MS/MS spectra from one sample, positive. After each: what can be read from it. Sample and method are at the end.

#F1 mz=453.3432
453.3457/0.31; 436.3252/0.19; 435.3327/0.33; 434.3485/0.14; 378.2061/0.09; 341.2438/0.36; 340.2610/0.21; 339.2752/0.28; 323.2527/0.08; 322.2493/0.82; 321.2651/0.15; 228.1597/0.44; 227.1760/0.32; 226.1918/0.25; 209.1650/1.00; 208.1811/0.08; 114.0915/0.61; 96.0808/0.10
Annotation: Composition C24H45N4O4+; not identified further. Class: Lactams. Retention 223 s.
Peak formulas, by exact mass: 96.0808 C6H10N+; 114.0915 C6H12NO+; 208.1811 C12H22N3+; 209.1650 C12H21N2O+; 226.1918 C12H24N3O+; 227.1760 C12H23N2O2+; 228.1597 C12H22NO3+; 321.2651 C18H33N4O+ (loss of C6H12O3); 322.2493 C18H32N3O2+ (loss of C6H13NO2); 339.2752 C18H35N4O2+ (loss of C6H10O2); 341.2438 C18H33N2O4+ (loss of C6H12N2); 435.3327 C24H43N4O3+ (loss of H2O); 453.3457 C24H45N4O4+ precursor

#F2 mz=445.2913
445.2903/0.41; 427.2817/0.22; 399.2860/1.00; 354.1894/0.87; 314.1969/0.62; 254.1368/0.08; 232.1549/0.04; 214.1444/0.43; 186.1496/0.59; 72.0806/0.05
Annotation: Likely formula C22H40N2O7 ([M+H]+, ion C22H41N2O7+). Class: Peptidomimetics. Another ion of the same compound would help confirm this. Retention 394 s.
Peak formulas, by exact mass: 72.0806 C4H10N+; 186.1496 C10H20NO2+; 214.1444 C11H20NO3+; 314.1969 C16H28NO5+ (loss of C6H13NO2); 399.2860 C21H39N2O5+ (loss of CH2O2); 427.2817 C22H39N2O6+ (loss of H2O); 445.2903 C22H41N2O7+ precursor

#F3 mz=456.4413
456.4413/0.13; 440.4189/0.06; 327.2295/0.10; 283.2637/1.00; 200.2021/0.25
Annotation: Composition C28H58NO3+; not identified further. Retention 550 s.
Peak formulas, by exact mass: 283.2637 C18H35O2+ (loss of C10H23NO); 456.4413 C28H58NO3+ precursor

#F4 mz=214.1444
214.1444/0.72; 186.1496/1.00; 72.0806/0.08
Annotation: Composition C11H20NO3+; not identified further. Retention 394 s.
Peak formulas, by exact mass: 72.0806 C4H10N+ (loss of C7H10O3); 186.1496 C10H20NO2+ (loss of CO); 214.1444 C11H20NO3+ precursor

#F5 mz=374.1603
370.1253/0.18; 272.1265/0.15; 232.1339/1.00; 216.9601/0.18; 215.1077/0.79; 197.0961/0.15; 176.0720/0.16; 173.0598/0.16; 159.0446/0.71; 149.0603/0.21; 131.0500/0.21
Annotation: Composition C20H24NO6+; not identified further. Retention 309 s.
Peak formulas, by exact mass: 131.0500 C9H7O+; 149.0603 C9H9O2+; 159.0446 C10H7O2+; 173.0598 C11H9O2+; 197.0961 C14H13O+ (loss of C6H11NO5); 215.1077 C14H15O2+ (loss of C6H9NO4); 232.1339 C14H18NO2+ (loss of C6H6O4); 272.1265 C13H20O6+•
Possible structures (probability): CC(C)CC(NC(=O)CC1C=CC(=O)O1)C1Cc2cccc(O)c2C(=O)O1 as [M+H]+ (in silico): 0.14; Bacillcoumacin D, CC(C)CC(NC(=O)C(O)C1CCC(=O)O1)C1Cc2cccc(O)c2C(=O)O1 as [M+H-H2O]+: 0.06; something else: 0.80

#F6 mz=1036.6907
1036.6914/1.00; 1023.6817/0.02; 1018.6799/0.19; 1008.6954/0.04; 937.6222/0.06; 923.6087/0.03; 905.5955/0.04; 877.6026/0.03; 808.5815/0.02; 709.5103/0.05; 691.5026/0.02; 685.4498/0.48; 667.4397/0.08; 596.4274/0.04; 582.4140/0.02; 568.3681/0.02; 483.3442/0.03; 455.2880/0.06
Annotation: Composition C53H94N7O13+; not identified further. Class: Peptidomimetics. Retention 611 s.
Peak formulas, by exact mass: 937.6222 C48H85N6O12+ (loss of C5H9NO); 1008.6954 C52H94N7O12+ (loss of CO); 1018.6799 C53H92N7O12+ (loss of H2O); 1036.6914 C53H94N7O13+ precursor

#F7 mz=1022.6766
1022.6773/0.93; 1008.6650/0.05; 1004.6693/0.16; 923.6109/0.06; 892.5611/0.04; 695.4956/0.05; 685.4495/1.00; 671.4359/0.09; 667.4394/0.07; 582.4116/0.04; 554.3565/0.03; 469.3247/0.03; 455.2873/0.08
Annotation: Composition C52H92N7O13+; not identified further. Class: Peptidomimetics. Retention 587 s.
Peak formulas, by exact mass: 1004.6693 C52H90N7O12+ (loss of H2O); 1022.6773 C52H92N7O13+ precursor

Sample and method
Sample origin: Bacillus
MS platform: Waters Vion IMS QTof
Study design: Fermentation broths of 20 Bacillus strains were tested for antibacterial activity against a highly lethal Vibrio strain. Strains fall into two phylogenetic groups (B1 and B2), with B2 showing stronger inhibition. Metabolomics with PCA and OPLS-DA was used to find biomarkers of the active group.
Preparation in this study: Broth supernatant extracted with ethyl acetate, dried, resuspended in 1:1 acetonitrile:water with 1% formic acid, diluted in methanol, filtered. UPLC BEH C18 reversed phase, low pH, Vion IMS QTof.
Extract: ethyl acetate
Material: fermentation broth supernatant
Strain: Bacillus phylogenetic group B2
Sample metadata: chromatography: Reversed phase; ACQUITY UPLC BEH C18 (50 x 2.1mm,1.7um)
Project: Metabolomics and Molecular Networking-Guided Screening of Bacillus-Derived Bioactive Compounds Against a Highly Lethal Vibrio Species
Repository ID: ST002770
